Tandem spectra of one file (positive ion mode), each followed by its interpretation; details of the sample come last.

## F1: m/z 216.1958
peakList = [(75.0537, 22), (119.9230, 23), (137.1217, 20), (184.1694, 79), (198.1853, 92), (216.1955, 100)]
Composition C12H26NO2+; not identified further. Estimated probability 0.99. Retention 0.2 min. Collision energy 21.
Assigned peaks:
  216.1955: precursor
  198.1853: C12H24NO+
  184.1694: C11H22NO+

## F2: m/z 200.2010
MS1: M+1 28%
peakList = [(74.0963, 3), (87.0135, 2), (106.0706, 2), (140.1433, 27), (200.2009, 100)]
Composition C12H26NO+; not identified further. Estimated probability 0.98. Retention 0.2 min. Collision energy 21.
Assigned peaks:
  200.2009: precursor
  140.1433: C9H18N+
  74.0963: C4H12N+

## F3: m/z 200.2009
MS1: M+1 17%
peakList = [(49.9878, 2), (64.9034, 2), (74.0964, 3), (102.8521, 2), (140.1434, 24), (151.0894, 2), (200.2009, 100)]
Composition C12H26NO+; not identified further. Estimated probability 0.96. Retention 1.3 min. Collision energy 21.
Assigned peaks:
  200.2009: precursor
  140.1434: C9H18N+
  74.0964: C4H12N+

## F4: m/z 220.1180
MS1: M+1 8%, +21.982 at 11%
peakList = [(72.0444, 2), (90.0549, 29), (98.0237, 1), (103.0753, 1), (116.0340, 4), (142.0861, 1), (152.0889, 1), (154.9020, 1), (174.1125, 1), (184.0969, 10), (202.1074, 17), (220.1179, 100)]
[M+H]+ of pantothenic acid (C9H17NO5); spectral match. CC(C)(CO)C(O)C(=O)NCCC(=O)O. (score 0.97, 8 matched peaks). Retention 1.5 min. Collision energy 21.
Assigned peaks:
  220.1179: precursor
  202.1074: C9H16NO4+
  184.0969: C9H14NO3+
  174.1125: C8H16NO3+
  116.0340: C4H6NO3+
  103.0753: C5H11O2+
  98.0237: C4H4NO2+
  90.0549: C3H8NO2+
  72.0444: C3H6NO+

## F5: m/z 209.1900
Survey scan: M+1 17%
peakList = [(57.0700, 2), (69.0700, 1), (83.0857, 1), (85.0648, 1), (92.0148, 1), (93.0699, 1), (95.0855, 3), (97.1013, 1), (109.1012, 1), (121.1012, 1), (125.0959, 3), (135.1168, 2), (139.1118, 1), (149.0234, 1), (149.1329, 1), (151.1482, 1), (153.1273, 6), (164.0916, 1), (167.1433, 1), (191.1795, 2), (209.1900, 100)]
Composition C14H25O+; not identified further. Estimated probability 1.00. Retention 2.3 min. Collision energy 21.
Assigned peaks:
  209.1900: precursor
  191.1795: C14H23+
  167.1433: C11H19O+
  153.1273: C10H17O+
  151.1482: C11H19+
  149.1329: C11H17+
  139.1118: C9H15O+
  135.1168: C10H15+
  125.0959: C8H13O+
  121.1012: C9H13+
  109.1012: C8H13+
  97.1013: C7H13+
  95.0855: C7H11+
  93.0699: C7H9+
  85.0648: C5H9O+
  83.0857: C6H11+
  69.0700: C5H9+
  57.0700: C4H9+

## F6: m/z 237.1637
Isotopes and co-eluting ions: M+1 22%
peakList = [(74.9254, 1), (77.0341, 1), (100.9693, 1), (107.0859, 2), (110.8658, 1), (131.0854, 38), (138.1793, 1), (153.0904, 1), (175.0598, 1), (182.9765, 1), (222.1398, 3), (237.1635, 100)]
Composition C18H21+; not identified further. Estimated probability 0.99. Retention 3.2 min. Collision energy 21.
Assigned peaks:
  237.1635: precursor
  131.0854: C10H11+
  107.0859: C8H11+
Chance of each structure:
  8% 1,1-bis(3,5-dimethylphenyl)ethanol, Cc1cc(C)cc(C(C)(O)c2cc(C)cc(C)c2)c1 as [M+H-H2O]+
  5% 4-[1-(3,4-dimethylphenyl)ethenyl]-1,2-dimethylbenzene, C=C(c1ccc(C)c(C)c1)c1ccc(C)c(C)c1 as [M+H]+
  4% 1-[1-(3,5-dimethylphenyl)ethenyl]-3,5-dimethylbenzene, C=C(c1cc(C)cc(C)c1)c1cc(C)cc(C)c1 as [M+H]+
  3% 1,1-bis(2,5-dimethylphenyl)ethanol, Cc1ccc(C)c(C(C)(O)c2cc(C)ccc2C)c1 as [M+H-H2O]+
  80% not listed

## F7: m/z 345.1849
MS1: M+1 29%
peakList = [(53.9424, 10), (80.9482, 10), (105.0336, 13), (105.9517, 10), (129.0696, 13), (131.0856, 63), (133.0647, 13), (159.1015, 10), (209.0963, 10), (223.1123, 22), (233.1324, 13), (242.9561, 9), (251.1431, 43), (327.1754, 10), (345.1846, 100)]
Tentative composition C24H25O2+. Estimated probability 0.76. Retention 3.3 min. Collision energy 21.
Assigned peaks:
  345.1846: precursor
  251.1431: C18H19O+
  233.1324: C18H17+
  223.1123: C16H15O+
  209.0963: C15H13O+
  133.0647: C9H9O+
  131.0856: C10H11+
  129.0696: C10H9+
  105.0336: C7H5O+

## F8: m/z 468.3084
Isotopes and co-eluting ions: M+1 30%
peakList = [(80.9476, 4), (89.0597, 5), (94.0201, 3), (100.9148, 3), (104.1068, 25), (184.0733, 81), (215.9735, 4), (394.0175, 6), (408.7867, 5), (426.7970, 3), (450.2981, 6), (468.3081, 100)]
Fragments are those of a lysophosphatidylcholine. Mass fits LPC 14:0, C22H46NO7P, as [M+H]+. The spectrum gives chain length, not branching or attachment site. Retention 3.4 min. Collision energy 21.
Assigned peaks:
  468.3081: precursor
  450.2981: C22H45NO6P+
  184.0733: C5H15NO4P+
  104.1068: C5H14NO+
  89.0597: C4H9O2+

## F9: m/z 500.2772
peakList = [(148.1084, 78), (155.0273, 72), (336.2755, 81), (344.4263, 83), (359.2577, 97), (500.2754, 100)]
Level 3: LPE 20:5 | C25H42NO7P | [M+H]+. Retention 3.7 min. Collision energy 21.
Assigned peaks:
  500.2754: precursor
  359.2577: C23H35O3+

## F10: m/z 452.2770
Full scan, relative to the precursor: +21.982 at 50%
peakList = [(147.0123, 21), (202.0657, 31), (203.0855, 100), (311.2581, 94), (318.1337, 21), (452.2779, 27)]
LPE 16:1, C21H42NO7P, [M+H]+; lysophosphatidylethanolamine by its class-specific fragments. The chain is known only by its carbons and double bonds. Retention 3.8 min. Collision energy 21.
Assigned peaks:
  452.2779: precursor
  311.2581: C19H35O3+
  203.0855: C16H11+

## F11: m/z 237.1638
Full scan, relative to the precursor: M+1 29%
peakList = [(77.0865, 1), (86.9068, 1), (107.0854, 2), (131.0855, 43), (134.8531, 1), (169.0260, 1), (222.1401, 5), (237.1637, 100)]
Composition C18H21+; not identified further. Estimated probability 0.99. Retention 4.0 min. Collision energy 21.
Assigned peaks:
  237.1637: precursor
  222.1401: C17H18+•
  131.0855: C10H11+

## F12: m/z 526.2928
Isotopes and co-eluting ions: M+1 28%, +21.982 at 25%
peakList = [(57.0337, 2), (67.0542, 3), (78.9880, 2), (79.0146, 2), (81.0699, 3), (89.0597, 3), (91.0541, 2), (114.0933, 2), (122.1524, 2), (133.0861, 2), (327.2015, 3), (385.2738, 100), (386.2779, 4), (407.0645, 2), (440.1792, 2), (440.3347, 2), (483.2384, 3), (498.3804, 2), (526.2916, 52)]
LPE 22:6, C27H44NO7P, [M+H]+; lysophosphatidylethanolamine by its class-specific fragments. Retention 4.3 min. Collision energy 21.
Assigned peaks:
  526.2916: precursor
  385.2738: C25H37O3+

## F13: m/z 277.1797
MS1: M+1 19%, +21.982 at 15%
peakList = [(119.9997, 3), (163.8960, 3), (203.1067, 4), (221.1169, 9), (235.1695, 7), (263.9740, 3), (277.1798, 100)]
Composition C17H25O3+; not identified further. Estimated probability 0.95. Retention 4.3 min. Collision energy 21.
Assigned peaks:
  277.1798: precursor
  235.1695: C15H23O2+
  221.1169: C13H17O3+
  203.1067: C13H15O2+

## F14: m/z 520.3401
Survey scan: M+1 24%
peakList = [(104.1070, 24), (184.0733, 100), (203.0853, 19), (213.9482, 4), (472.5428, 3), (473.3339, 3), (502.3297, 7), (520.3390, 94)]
[M+H]+ of LPC 18:2, C26H50NO7P (rule-based lipid annotation). Retention 4.4 min. Collision energy 21.
Assigned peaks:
  520.3390: precursor
  502.3297: C26H49NO6P+
  203.0853: C16H11+
  184.0733: C5H15NO4P+
  104.1070: C5H14NO+

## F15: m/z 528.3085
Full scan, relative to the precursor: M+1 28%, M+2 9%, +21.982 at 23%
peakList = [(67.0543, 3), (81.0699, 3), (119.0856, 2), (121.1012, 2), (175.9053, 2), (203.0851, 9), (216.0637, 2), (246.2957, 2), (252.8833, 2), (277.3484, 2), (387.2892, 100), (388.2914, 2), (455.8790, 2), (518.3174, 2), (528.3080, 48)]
LPE 22:5, C27H46NO7P, [M+H]+; lysophosphatidylethanolamine by its class-specific fragments. Double-bond position and branching are not determined. Retention 4.5 min. Collision energy 21.
Assigned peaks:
  528.3080: precursor
  387.2892: C25H39O3+
  203.0851: C16H11+

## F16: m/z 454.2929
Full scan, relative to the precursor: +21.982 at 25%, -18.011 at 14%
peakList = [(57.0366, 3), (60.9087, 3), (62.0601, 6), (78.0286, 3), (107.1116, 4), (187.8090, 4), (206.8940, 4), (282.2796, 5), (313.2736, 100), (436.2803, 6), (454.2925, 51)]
Fragments are those of a lysophosphatidylethanolamine. Mass fits LPE 16:0, C21H44NO7P, as [M+H]+. Retention 4.5 min. Collision energy 21.
Assigned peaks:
  454.2925: precursor
  313.2736: C19H37O3+
  282.2796: C18H36NO+
  62.0601: C2H8NO+

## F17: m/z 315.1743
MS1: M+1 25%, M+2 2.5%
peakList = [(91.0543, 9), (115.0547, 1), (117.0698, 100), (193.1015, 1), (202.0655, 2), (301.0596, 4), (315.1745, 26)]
Tentative composition C23H23O+. Estimated probability 0.78. Retention 4.5 min. Collision energy 21.
Assigned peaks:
  315.1745: precursor
  117.0698: C9H9+
  91.0543: C7H7+

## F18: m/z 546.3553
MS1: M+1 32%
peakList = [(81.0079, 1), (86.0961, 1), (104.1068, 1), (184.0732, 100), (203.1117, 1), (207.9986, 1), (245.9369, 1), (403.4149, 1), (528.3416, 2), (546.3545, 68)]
Composition C28H53NO7P+; not identified further. Estimated probability 0.99. Retention 4.5 min. Collision energy 21.
Assigned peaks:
  546.3545: precursor
  184.0732: C5H15NO4P+

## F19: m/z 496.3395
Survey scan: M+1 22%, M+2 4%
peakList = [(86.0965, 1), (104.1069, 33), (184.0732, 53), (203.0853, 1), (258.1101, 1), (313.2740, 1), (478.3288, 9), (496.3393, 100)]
[M+H]+ of LPC 16:0, C24H50NO7P (rule-based lipid annotation). Retention 4.6 min. Collision energy 21.
Assigned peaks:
  496.3393: precursor
  478.3288: C24H49NO6P+
  184.0732: C5H15NO4P+
  104.1069: C5H14NO+

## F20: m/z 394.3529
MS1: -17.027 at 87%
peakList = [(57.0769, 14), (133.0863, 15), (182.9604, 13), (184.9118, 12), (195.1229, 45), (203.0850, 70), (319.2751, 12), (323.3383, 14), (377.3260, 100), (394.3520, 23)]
Ion C21H48NO5+, likely [M+NH4]+ of C21H44O5; structure open. Estimated probability 0.96. Retention 4.6 min. Collision energy 21.
Assigned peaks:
  394.3520: precursor
  377.3260: C21H45O5+
  195.1229: C8H19O5+
Chance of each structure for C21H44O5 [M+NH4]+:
  21% 2-[2-[2-(2-tridecoxyethoxy)ethoxy]ethoxy]ethanol, CCCCCCCCCCCCCOCCOCCOCCOCCO
  79% not listed

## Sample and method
Organism: Homo sapiens; human cytomegalovirus
Mass spectrometer: Thermo Orbitrap Exploris 240
Strain: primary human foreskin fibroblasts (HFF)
Dose: 100 ug/mL
Time: 72 hours post infection
Treatment: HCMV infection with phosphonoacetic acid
Material: cultured primary fibroblast cells
Method: positive mode, reversed phase C18
Title: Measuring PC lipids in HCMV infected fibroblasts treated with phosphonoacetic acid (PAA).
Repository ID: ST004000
